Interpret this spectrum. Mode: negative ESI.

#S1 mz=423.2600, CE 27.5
25-100%	405.2491 [C20H37O8- (H2O lost)]; 423.2598 [C20H39O9- precursor]
5-25%	57.0345 [C3H5O-]; 87.0088 [C3H3O3-]; 87.0451 [C4H7O2-]; 115.0764 [C6H11O2-]; 173.1181 [C9H17O3-]; 289.2024 [C15H29O5-]; 406.2522
0-5%	59.0138 [C2H3O2-]; 61.9882; 71.0501 [C4H7O-]; 73.0294 [C3H5O2-]; 85.0294 [C4H5O2-]; 85.0659 [C5H9O-]; 101.0607 [C5H9O2-]; 125.0244 [C6H5O3-]; 145.0869 [C7H13O3-]; 155.1076 [C9H15O2-]; 203.1290 [C10H19O4-]; 255.0297; 319.2121 [C16H31O6-]
Annotation: Tentative composition C20H39O9-.

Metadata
Source given for the study: Calliandra haematocephala
Mass spectrometer: Q Exactive
Title: Reference metabolome of Calliandra haematocephala, several tissues, redundant spectra removed
